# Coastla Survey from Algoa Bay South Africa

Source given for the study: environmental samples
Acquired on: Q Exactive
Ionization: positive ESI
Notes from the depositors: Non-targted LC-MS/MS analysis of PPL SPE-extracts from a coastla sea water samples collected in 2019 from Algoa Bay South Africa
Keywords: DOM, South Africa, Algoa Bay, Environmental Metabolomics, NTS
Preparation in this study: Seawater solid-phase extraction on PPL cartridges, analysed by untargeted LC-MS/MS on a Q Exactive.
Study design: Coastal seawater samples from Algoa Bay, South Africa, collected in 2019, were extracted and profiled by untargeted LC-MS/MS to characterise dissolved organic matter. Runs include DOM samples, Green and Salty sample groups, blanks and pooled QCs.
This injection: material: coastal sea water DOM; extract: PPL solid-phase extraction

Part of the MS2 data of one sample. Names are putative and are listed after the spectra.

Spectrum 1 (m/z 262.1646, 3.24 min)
strong (>30%): 101.0601 [C5H9O2+ (loss of C7H15NO3)] 109.0651 [C7H9O+ (loss of C5H15NO4)] 169.0858 [C9H13O3+ (loss of C3H11NO2)] 227.1276 [C12H19O4+ (loss of H2O + NH3)]
medium (5-30%): 111.0443 [C6H7O2+ (loss of C6H17NO3)] 121.1014 123.0806 135.0805 [C9H11O+ (loss of C3H13NO4)] 149.0961 [C10H13O+ (loss of C2H11NO4)] 163.1118 [C11H15O+ (loss of CH9NO4)] 167.1067 [C10H15O2+ (loss of C2H9NO3)] 191.1065 [C12H15O2+ (loss of H9NO3)] 209.1171 [C12H17O3+ (loss of 2 H2O + NH3)]
weak (<5%): 81.0704 [C6H9+ (loss of C6H15NO5)] 88.0762 93.0704 97.0653 107.0856 113.0601 127.0754 139.1117 141.0909 [C8H13O2+ (loss of C4H11NO3)] 145.1010 151.0752 173.0957 181.1221 244.1333 244.1697
Spectrum 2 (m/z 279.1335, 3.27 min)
strong (>30%): 111.0444 [C6H7O2+ (loss of C8H12N2O2)] 147.0916 [C9H11N2+ (loss of C5H8O4)] 219.0654 [C12H11O4+ (loss of C2H8N2)]
medium (5-30%): 125.0211 149.0598 [C9H9O2+ (loss of C5H10N2O2)] 163.0753 [C10H11O2+ (loss of C4H8N2O2)] 177.0887 191.0702 [C11H11O3+ (loss of C3H8N2O)] 193.0490 [C10H9O4+ (loss of C4H10N2)] 203.1180 [C12H15N2O+ (loss of C2H4O3)] 221.0444 233.0802 247.1078 [C13H15N2O3+ (loss of CH4O)] 261.0754 261.1237 [C14H17N2O3+ (loss of H2O)]
weak (<5%): 105.0704 124.0758 139.0753 [C8H11O2+ (loss of C6H8N2O2)] 149.0235 151.0390 195.0651 [C10H11O4+ (loss of C4H8N2)] 216.1023 218.1182 219.1565 233.1279 234.1125 [C13H16NO3+ (loss of CH3NO)] 261.1626 262.1057
Spectrum 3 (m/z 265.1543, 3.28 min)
strong (>30%): 166.0863 [C9H12NO2+ (loss of C5H9NO)] 265.1561 [precursor]
medium (5-30%): 84.0450 [C4H6NO+ (loss of C10H15NO2)] 86.0607 [C4H8NO+ (loss of C10H13NO2)] 91.0548 [C7H7+ (loss of C7H14N2O3)] 115.0755 [C6H11O2+ (loss of C8H10N2O)] 120.0810 [C8H10N+ (loss of C6H11NO3)] 130.0500 [C5H8NO3+ (loss of C9H13N)] 136.0755 [C8H10NO+ (loss of C6H11NO2)] 206.0816 [C11H12NO3+ (loss of C3H9N)] 219.1531 220.0968 [C12H14NO3+ (loss of C2H7N)] 247.1136 247.1449 [C14H19N2O2+ (loss of H2O)] 248.1276
weak (<5%): 75.0447 [C3H7O2+ (loss of C11H14N2O)] 97.0653 [C6H9O+ (loss of C8H12N2O2)] 105.0703 [C8H9+ (loss of C6H12N2O3)] 107.0860 [C8H11+ (loss of C6H10N2O3)] 124.0760 [C7H10NO+ (loss of C7H11NO2)] 129.0663 [C5H9N2O2+ (loss of C9H12O)] 131.0859 [C10H11+ (loss of C4H10N2O3)] 146.0809 [C6H12NO3+ (loss of C8H9N)] 149.0238 [C8H5O3+ (loss of C6H16N2)] 159.1171 [C12H15+ (loss of C2H6N2O3)] 220.1340 [C13H18NO2+ (loss of CH3NO)] 229.1347 [C14H17N2O+ (loss of 2 H2O)] 248.0932
Spectrum 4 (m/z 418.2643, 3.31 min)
strong (>30%): 89.0603 [C4H9O2+] 133.0861 [C6H13O3+] 401.2382 [C17H37O10+ (loss of NH3)]
medium (5-30%): 87.0446 [C4H7O2+] 101.0602 [C5H9O2+] 145.0859 [C7H13O3+] 151.0964 [C6H15O4+] 163.0968 [C7H15O4+] 177.1124 [C8H17O4+] 189.1123 [C9H17O4+] 195.1229 [C8H19O5+] 207.1227 [C9H19O5+]
weak (<5%): 83.0497 97.0653 99.0446 107.0708 119.0704 123.0807 131.0701 171.1022 215.1270 239.1481 251.1488 295.1735 313.1854 357.2114 383.1272 400.1428
Spectrum 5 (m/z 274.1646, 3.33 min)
strong (>30%): 181.0859 [C10H13O3+ (loss of C3H11NO2)] 199.0965 [C10H15O4+ (loss of C3H9NO)]
medium (5-30%): 97.0653 [C6H9O+ (loss of C7H15NO4)] 135.0806 [C9H11O+ (loss of C4H13NO4)] 137.0961 [C9H13O+ (loss of C4H11NO4)] 163.0753 [C10H11O2+ (loss of C3H13NO3)] 211.0965 [C11H15O4+ (loss of C2H9NO)]
weak (<5%): 83.0497 93.0705 95.0861 99.0444 101.0601 103.0394 109.0651 121.0650 [C8H9O+ (loss of C5H15NO4)] 123.0805 133.1013 139.0754 [C8H11O2+ (loss of C5H13NO3)] 151.0754 153.0907 161.0958 [C11H13O+ (loss of C2H11NO4)] 179.1062 193.1226 221.1174 239.0907 239.1279 [C13H19O4+ (loss of H2O + NH3)] 257.1022 257.1378
Spectrum 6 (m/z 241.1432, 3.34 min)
strong (>30%): 121.1014 123.0806 163.1118 [C11H15O+ (loss of C2H6O3)] 183.1016 [C10H15O3+ (loss of C3H6O)]
medium (5-30%): 85.0654 [C5H9O+ (loss of C8H12O3)] 93.0704 [C7H9+ (loss of C6H12O4)] 95.0860 [C7H11+ (loss of C6H10O4)] 97.0653 [C6H9O+ (loss of C7H12O3)] 103.0394 [C4H7O3+ (loss of C9H14O)] 109.0651 [C7H9O+ (loss of C6H12O3)] 119.0858 [C9H11+ (loss of C4H10O4)] 127.0392 [C6H7O3+ (loss of C7H14O)] 135.0804 [C9H11O+ (loss of C4H10O3)] 135.1170 [C10H15+ (loss of C3H6O4)] 137.0961 [C9H13O+ (loss of C4H8O3)] 139.1118 [C9H15O+ (loss of C4H6O3)] 145.1013 [C11H13+ (loss of C2H8O4)] 159.1169 [C12H15+ (loss of CH6O4)] 165.0911 [C10H13O2+ (loss of C3H8O2)] 187.1117 [C13H15O+ (loss of 3 H2O)] 205.1222 [C13H17O2+ (loss of 2 H2O)] 223.1317
weak (<5%): 95.0496 99.0445 [C5H7O2+ (loss of C8H14O2)] 105.0703 107.0859 [C8H11+ (loss of C5H10O4)] 125.0598 [C7H9O2+ (loss of C6H12O2)] 181.0856
Spectrum 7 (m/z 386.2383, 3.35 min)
strong (>30%): 87.0447 [C4H7O2+] 89.0603 [C4H9O2+] 103.0394 [C4H7O3+] 133.0861 [C6H13O3+] 341.1804 [C14H29O9+ (loss of C2H7N)] 351.1445
medium (5-30%): 86.0970 113.0604 [C6H9O2+] 131.0706 [C6H11O3+] 147.0653 [C6H11O4+] 175.0967 [C8H15O4+] 177.1123 [C8H17O4+] 191.0917 [C8H15O5+ (loss of C8H21NO4)] 207.1223 [C9H19O5+ (loss of C7H17NO4)] 235.1172 239.1490 [C10H23O6+ (loss of C6H13NO3)] 241.1222 245.1174 287.1287 295.1774 305.1396 306.2426 315.1225 333.1342 333.1708 351.1068 369.1589 386.2384 [precursor]
Spectrum 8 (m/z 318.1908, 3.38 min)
strong (>30%): 97.1017 [C7H13+] 121.1014 183.1016 [C10H15O3+ (loss of C5H13NO3)]
medium (5-30%): 103.0394 [C4H7O3+] 123.0807 125.0599 [C7H9O2+ (loss of C8H19NO4)] 135.1168 [C10H15+ (loss of C5H13NO6)] 141.0910 [C8H13O2+ (loss of C7H15NO4)] 159.1129 163.1116 [C11H15O+ (loss of C4H13NO5)] 165.0910 [C10H13O2+ (loss of C5H15NO4)] 181.1225 [C11H17O2+ (loss of C4H11NO4)] 199.1330 [C11H19O3+ (loss of C4H9NO3)] 201.1124 [C10H17O4+ (loss of C5H11NO2)] 237.1122 [C13H17O4+ (loss of C2H11NO2)] 265.1430 283.1178 283.1539 [C15H23O5+ (loss of H2O + NH3)] 301.1648 [C15H25O6+ (loss of NH3)]
weak (<5%): 85.0291 86.0971 97.0654 [C6H9O+] 101.0599 119.0855 [C9H11+ (loss of C6H17NO6)] 187.1094 219.1022 255.1229 [C13H19O5+ (loss of C2H9NO)] 265.1095
Spectrum 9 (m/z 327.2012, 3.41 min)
strong (>30%): 89.0603 [C4H9O2+] 133.0860 [C6H13O3+ (loss of C8H18O5)]
medium (5-30%): 177.1123 [C8H17O4+ (loss of C6H14O4)] 327.2015 [precursor]
weak (<5%): 87.0447 107.0707 239.1487 269.1356 283.1752 291.1264 292.1197 309.1407 310.1270
Spectrum 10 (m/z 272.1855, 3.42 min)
strong (>30%): 204.1231 [C9H18NO4+ (loss of C5H8)] 272.1885 [precursor]
medium (5-30%): 86.0606 [C4H8NO+ (loss of C10H18O3)] 87.0447 [C4H7O2+ (loss of C10H19NO2)] 98.0606 [C5H8NO+ (loss of C9H18O3)] 101.0602 [C5H9O2+ (loss of C9H17NO2)] 104.0712 [C4H10NO2+ (loss of C10H16O2)] 107.0860 [C8H11+ (loss of C6H15NO4)] 140.1070 [C8H14NO+ (loss of C6H12O3)] 153.0910 [C9H13O2+ (loss of C5H13NO2)] 168.1020 [C9H14NO2+ (loss of C5H12O2)] 237.1124 254.1369 255.1220
weak (<5%): 81.0705 100.0762 109.0649 123.0811 123.1171 125.0960 138.0913 150.0916 191.1068 202.1077 219.1016 236.1283 240.1228 254.1760
Spectrum 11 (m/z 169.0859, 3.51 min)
strong (>30%): 81.0705 [C6H9+ (loss of C3H4O3)] 109.0651 [C7H9O+ (loss of C2H4O2)] 111.0444 [C6H7O2+ (loss of C3H6O)] 123.0806 141.0910 [C8H13O2+ (loss of CO)]
medium (5-30%): 79.0548 [C6H7+ (loss of C3H6O3)] 95.0496 [C6H7O+ (loss of C3H6O2)] 95.0860 [C7H11+ (loss of C2H2O3)] 99.0809 [C6H11O+ (loss of C3H2O2)] 127.0755 [C7H11O2+ (loss of C2H2O)] 151.0754 [C9H11O2+ (loss of H2O)] 169.0863 [precursor]
weak (<5%): 83.0497 85.0653 [C5H9O+ (loss of C4H4O2)] 86.9561 93.0705 99.0445 105.0703 107.0858 [C8H11+ (loss of CH2O3)] 109.0287 109.1014 111.0806 123.1165 124.1126 128.0197 133.0651 141.0549 151.1113
Spectrum 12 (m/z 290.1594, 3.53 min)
strong (>30%): 127.0754 [C7H11O2+ (loss of C6H13NO4)] 169.0859 [C9H13O3+ (loss of C4H11NO3)]
medium (5-30%): 101.0601 [C5H9O2+ (loss of C8H15NO4)] 109.0650 [C7H9O+ (loss of C6H15NO5)] 111.0443 [C6H7O2+ (loss of C7H17NO4)] 115.0756 [C6H11O2+ (loss of C7H13NO4)] 121.1013 123.0805 129.0547 [C6H9O3+ (loss of C7H15NO3)] 139.1117 [C9H15O+ (loss of C4H9NO5)] 149.0959 [C10H13O+ (loss of C3H11NO5)] 157.1222 [C9H17O2+ (loss of C4H7NO4)] 167.1066 [C10H15O2+ (loss of C3H9NO4)] 185.1171 [C10H17O3+ (loss of C3H7NO3)] 191.1066 [C12H15O2+ (loss of CH9NO4)] 195.1014 [C11H15O3+ (loss of C2H9NO3)] 209.1171 [C12H17O3+ (loss of CH7NO3)] 219.1016 [C13H15O3+ (loss of H9NO3)] 227.1275 [C12H19O4+ (loss of CH5NO2)] 237.1120 [C13H17O4+ (loss of 2 H2O + NH3)] 255.1224 [C13H19O5+ (loss of H2O + NH3)] 273.1332 [C13H21O6+ (loss of NH3)]
weak (<5%): 81.0704 [C6H9+] 123.1170 153.0908 173.0957 [C12H13O+ (loss of CH11NO5)] 177.0908 [C11H13O2+ (loss of C2H11NO4)] 272.1648
Spectrum 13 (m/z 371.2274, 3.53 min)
strong (>30%): 89.0602 [C4H9O2+] 133.0860 [C6H13O3+]
medium (5-30%): 177.1122 [C8H17O4+ (loss of C8H18O5)]
weak (<5%): 87.0446 [C4H7O2+] 107.0705 131.0704 269.1728 283.1762 327.2015 371.2293 [precursor]
Spectrum 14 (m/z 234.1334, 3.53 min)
strong (>30%): 111.0444 [C6H7O2+ (loss of C4H13NO3)] 111.0807 [C7H11O+ (loss of C3H9NO4)] 125.0962 [C8H13O+ (loss of C2H7NO4)] 153.0909 [C9H13O2+ (loss of CH7NO3)] 171.1015 [C9H15O3+ (loss of CH5NO2)] 181.0858 [C10H13O3+ (loss of 2 H2O + NH3)] 199.0964 [C10H15O4+ (loss of H2O + NH3)]
medium (5-30%): 83.0861 [C6H11+ (loss of C4H9NO5)] 93.0704 [C7H9+ (loss of C3H11NO5)] 97.0652 [C6H9O+ (loss of C4H11NO4)] 107.0858 [C8H11+ (loss of C2H9NO5)] 109.1015 [C8H13+ (loss of C2H7NO5)] 113.0600 [C6H9O2+ (loss of C4H11NO3)] 121.1013 127.0754 [C7H11O2+ (loss of C3H9NO3)] 129.0911 [C7H13O2+ (loss of C3H7NO3)] 135.0804 [C9H11O+ (loss of CH9NO4)] 139.0752 [C8H11O2+ (loss of C2H9NO3)] 143.1066 [C8H15O2+ (loss of C2H5NO3)] 157.0858 [C8H13O3+ (loss of C2H7NO2)] 163.0752 [C10H11O2+ (loss of H9NO3)] 181.1219 217.1070 [C10H17O5+ (loss of NH3)]
weak (<5%): 97.1016 [C7H13+ (loss of C3H7NO5)] 103.0393 109.0650 135.1166 163.1116
Spectrum 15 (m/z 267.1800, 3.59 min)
strong (>30%): 89.0603 [C4H9O2+ (loss of C8H18O4)] 133.0860 [C6H13O3+ (loss of C6H14O3)]
medium (5-30%): 75.0447 [C3H7O2+ (loss of C9H20O4)] 87.0446 [C4H7O2+ (loss of C8H20O4)] 97.0654 [C6H9O+ (loss of C6H18O5)] 103.0758 [C5H11O2+ (loss of C7H16O4)] 109.0653 [C7H9O+ (loss of C5H18O5)] 115.0757 [C6H11O2+ (loss of C6H16O4)] 123.0808 147.1018 [C7H15O3+ (loss of C5H12O3)] 151.0965 [C6H15O4+ (loss of C6H12O2)] 161.0959 179.1049 204.1024 209.0785 222.1128 231.1527 249.1243 249.1669 250.1060
weak (<5%): 107.0862 [C8H11+ (loss of C4H16O6)] 119.0861 [C9H11+ (loss of C3H16O6)] 124.0760 147.0810 149.0960 [C10H13O+ (loss of C2H14O5)] 203.1048 206.1173 249.1093
Spectrum 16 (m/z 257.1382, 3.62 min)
strong (>30%): 95.0860 [C7H11+ (loss of C6H10O5)] 97.0653 [C6H9O+ (loss of C7H12O4)] 135.0806 [C9H11O+ (loss of C4H10O4)] 139.0754 [C8H11O2+ (loss of C5H10O3)] 181.0860 [C10H13O3+ (loss of C3H8O2)]
medium (5-30%): 93.0704 [C7H9+ (loss of C6H12O5)] 99.0445 [C5H7O2+ (loss of C8H14O3)] 103.0394 [C4H7O3+ (loss of C9H14O2)] 107.0859 [C8H11+ (loss of C5H10O5)] 109.0651 [C7H9O+ (loss of C6H12O4)] 111.0810 [C7H11O+ (loss of C6H10O4)] 117.0550 [C5H9O3+ (loss of C8H12O2)] 119.0859 [C9H11+ (loss of C4H10O5)] 121.0649 [C8H9O+ (loss of C5H12O4)] 123.0807 125.0601 [C7H9O2+ (loss of C6H12O3)] 133.1013 [C10H13+ (loss of C3H8O5)] 137.0962 [C9H13O+ (loss of C4H8O4)] 151.1117 [C10H15O+ (loss of C3H6O4)] 155.1068 [C9H15O2+ (loss of C4H6O3)] 161.0961 [C11H13O+ (loss of C2H8O4)] 163.0753 [C10H11O2+ (loss of C3H10O3)] 175.1117 [C12H15O+ (loss of CH6O4)] 179.1066 [C11H15O2+ (loss of C2H6O3)] 193.1223 [C12H17O2+ (loss of CH2O2 + H2O)] 199.0965 [C10H15O4+ (loss of C3H6O)] 221.1172 [C13H17O3+ (loss of 2 H2O)] 228.9794
Spectrum 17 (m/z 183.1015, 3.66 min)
strong (>30%): 95.0860 [C7H11+ (loss of C3H4O3)] 123.0806
medium (5-30%): 109.1015 [C8H13+ (loss of C2H2O3)] 113.9640 119.0858 [C9H11+ (loss of CH2O2 + H2O)] 131.9743 137.0961 [C9H13O+ (loss of CH2O2)] 147.0804 [C10H11O+ (loss of 2 H2O)] 165.0909 [C10H13O2+ (loss of H2O)] 183.1019 [precursor]
weak (<5%): 79.0549 81.0705 90.9481 91.0547 93.0704 [C7H9+ (loss of C3H6O3)] 95.0497 97.0653 99.0444 105.0703 109.0652 121.1014 123.0451 125.0599 [C7H9O2+ (loss of C3H6O)] 137.0600 138.0912 141.0909 141.9586 159.9691
Spectrum 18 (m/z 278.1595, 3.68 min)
strong (>30%): 95.0860 [C7H11+ (loss of C5H13NO6)] 97.0652 [C6H9O+ (loss of C6H15NO5)] 109.1014 [C8H13+ (loss of C4H11NO6)] 117.0548 [C5H9O3+ (loss of C7H15NO3)] 137.0961 [C9H13O+ (loss of C3H11NO5)] 147.0804 [C10H11O+ (loss of C2H13NO5)] 155.1066 [C9H15O2+ (loss of C3H9NO4)] 165.0910 [C10H13O2+ (loss of C2H11NO4)] 183.1016 [C10H15O3+ (loss of C2H9NO3)] 243.1224 [C12H19O5+ (loss of H2O + NH3)]
medium (5-30%): 75.0447 [C3H7O2+] 101.0600 [C5H9O2+ (loss of C7H15NO4)] 109.0651 [C7H9O+ (loss of C5H15NO5)] 115.0756 [C6H11O2+ (loss of C6H13NO4)] 119.0857 [C9H11+ (loss of C3H13NO6)] 123.0805 127.0755 [C7H11O2+ (loss of C5H13NO4)] 169.0859 [C9H13O3+ (loss of C3H11NO3)] 197.1171 [C11H17O3+ (loss of CH7NO3)] 201.1120 [C10H17O4+ (loss of C2H7NO2)] 225.1118 [C12H17O4+ (loss of 2 H2O + NH3)] 260.1645 261.1338 [C12H21O6+ (loss of NH3)]
weak (<5%): 111.0444 121.1013 232.1691 237.1074 260.1270
Spectrum 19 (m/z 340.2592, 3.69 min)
strong (>30%): 189.1274 209.1648 [C12H21N2O+ (loss of C6H13NO2)] 305.1053 322.2487 [C18H32N3O2+ (loss of H2O)] 340.2587 [precursor]
medium (5-30%): 96.0812 [C6H10N+] 113.0599 [C6H9O2+] 113.1076 [C6H13N2+] 114.0916 [C6H12NO+] 121.1014 133.1012 [C10H13+] 147.1169 [C11H15+ (loss of C7H19N3O3)] 149.0962 [C10H13O+ (loss of C8H21N3O2)] 171.1166 [C13H15+ (loss of C5H19N3O3)] 207.1380 [C13H19O2+ (loss of C5H15N3O)] 225.1483 [C13H21O3+ (loss of C5H13N3)] 226.1915 [C12H24N3O+ (loss of C6H10O2)] 227.1753 [C12H23N2O2+ (loss of C6H11NO)] 323.1158
weak (<5%): 97.0651 107.0856 111.0808 [C7H11O+] 135.1169 145.1012 161.1324 163.1115 [C11H15O+ (loss of C7H19N3O2)] 165.1275 305.1379
Spectrum 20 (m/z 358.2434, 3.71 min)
strong (>30%): 89.0602 [C4H9O2+] 133.0860 [C6H13O3+]
medium (5-30%): 87.0446 [C4H7O2+] 177.1122 [C8H17O4+ (loss of C7H19NO4)] 239.1487 [C10H23O6+ (loss of C5H13NO2)] 283.1749 [C12H27O7+ (loss of C3H9NO)] 341.2171 [C15H33O8+ (loss of NH3)]
weak (<5%): 103.0758 107.0706 131.0704 147.1014 [C7H15O3+] 151.0965 175.0963 191.1278 195.1228 221.1381 235.1533 259.1322 277.1069 305.1378 323.1117 323.1485 358.2384
Spectrum 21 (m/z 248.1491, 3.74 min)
strong (>30%): 103.0394 [C4H7O3+ (loss of C7H15NO2)] 113.0600 [C6H9O2+ (loss of C5H13NO3)] 129.0911 [C7H13O2+ (loss of C4H9NO3)] 149.0961 [C10H13O+ (loss of CH9NO4)] 177.0910 [C11H13O2+ (loss of H9NO3)] 195.1016 [C11H15O3+ (loss of 2 H2O + NH3)] 213.1121 [C11H17O4+ (loss of H2O + NH3)]
medium (5-30%): 83.0861 [C6H11+ (loss of C5H11NO5)] 85.0290 [C4H5O2+ (loss of C7H17NO3)] 107.0858 [C8H11+ (loss of C3H11NO5)] 109.1015 [C8H13+ (loss of C3H9NO5)] 111.0808 [C7H11O+ (loss of C4H11NO4)] 121.1014 151.1117 [C10H15O+ (loss of CH7NO4)] 153.0910 [C9H13O2+ (loss of C2H9NO3)] 167.1066 [C10H15O2+ (loss of CH7NO3)] 230.1171 231.1228 [C11H19O5+ (loss of NH3)]
weak (<5%): 93.0704 109.0653 117.0550 121.0651 [C8H9O+ (loss of C3H13NO4)] 125.0963 131.0853 135.0806 171.1017 202.1227 230.1540
Spectrum 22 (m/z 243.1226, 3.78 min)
strong (>30%): 95.0860 [C7H11+ (loss of C5H8O5)] 97.0652 [C6H9O+ (loss of C6H10O4)] 109.1015 [C8H13+ (loss of C4H6O5)] 121.1014 123.0807 125.0599 [C7H9O2+ (loss of C5H10O3)] 137.0961 [C9H13O+ (loss of C3H6O4)] 145.1012 [C11H13+ (loss of CH6O5)] 161.0961 [C11H13O+ (loss of CH6O4)] 165.0909 [C10H13O2+ (loss of C2H6O3)] 185.0809 [C9H13O4+ (loss of C3H6O)] 189.0910 [C12H13O2+ (loss of 3 H2O)]
medium (5-30%): 81.0705 [C6H9+ (loss of C6H10O5)] 86.0970 99.0445 [C5H7O2+ (loss of C7H12O3)] 105.0702 [C8H9+ (loss of C4H10O5)] 107.0858 [C8H11+ (loss of C4H8O5)] 109.0651 [C7H9O+ (loss of C5H10O4)] 119.0857 [C9H11+ (loss of C3H8O5)] 133.1013 [C10H13+ (loss of C2H6O5)] 139.0753 [C8H11O2+ (loss of C4H8O3)] 141.0909 [C8H13O2+ (loss of C4H6O3)] 147.0804 [C10H11O+ (loss of C2H8O4)] 151.0756 [C9H11O2+ (loss of C3H8O3)] 155.1068 [C9H15O2+ (loss of C3H4O3)] 179.1065 [C11H15O2+ (loss of CH2O2 + H2O)] 207.1017 [C12H15O3+ (loss of 2 H2O)] 207.1381

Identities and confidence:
1 (262.1646): Composition C12H24NO5+; not identified further.
2 (279.1335): Composition C14H19N2O4+; not identified further.
3 (265.1543): Composition C14H21N2O3+; not identified further.
4 (418.2643): C17H40NO10+; most likely C17H36O10 as [M+NH4]+. No structure assigned.
Chance of each structure for C17H36O10 [M+NH4]+: OCCOCCOCCOCCOCCOCC(O)COCCOCCO (in silico), p=8%; OCCOCCOCCOCCOCC(O)COCCOCCOCCO (in silico), p=7%; not listed, p=85%
5 (274.1646): Composition C13H24NO5+; not identified further.
6 (241.1432): C13H21O4+; most likely C13H20O4 as [M+H]+. No structure assigned.
7 (386.2383): C16H36NO9+; most likely C16H32O9 as [M+NH4]+. No structure assigned.
8 (318.1908): Tentative composition C15H28NO6+.
9 (327.2012): Composition C14H31O8+; not identified further.
10 (272.1855): Tentative composition C14H26NO4+.
11 (169.0859): Composition C9H13O3+; not identified further.
12 (290.1594): Composition C13H24NO6+; not identified further.
13 (371.2274): Composition C16H35O9+; not identified further.
14 (234.1334): Composition C10H20NO5+; not identified further.
15 (267.1800): C12H27O6+; most likely C12H26O6 as [M+H]+. No structure assigned.
16 (257.1382): C13H21O5+; most likely C13H20O5 as [M+H]+. No structure assigned.
17 (183.1015): Composition C10H15O3+; not identified further.
18 (278.1595): Composition C12H24NO6+; not identified further.
19 (340.2592): C18H34N3O3+; most likely C18H33N3O3 as [M+H]+. No structure assigned.
Chance of each structure: O=C1CCCCCNC(=O)CCCCCNC(=O)CCCCCN1 as [M+H]+, p=26%; 6-[6-(6-aminohexanoylamino)hexanoylamino]hexanoic acid, NCCCCCC(=O)NCCCCCC(=O)NCCCCCC(=O)O as [M+H-H2O]+, p=5%; not listed, p=69%
20 (358.2434): C15H36NO8+; most likely C15H32O8 as [M+NH4]+. No structure assigned.
Chance of each structure for C15H32O8 [M+NH4]+: COCCOCCOCCOCCOCCOCCOCCO, p=30%; OCCCOCCOCCOCCOCCOCCOCCO, p=19%; CC(O)COCCOCCOCCOCCOCCOCCO, p=17%; CC(CO)OCCOCCOCCOCCOCCOCCO (in silico), p=3%; not listed, p=31%
21 (248.1491): C11H22NO5+; most likely C11H18O5 as [M+NH4]+. No structure assigned.
22 (243.1226): Precursor ion composition C12H19O5+; no structure assigned.
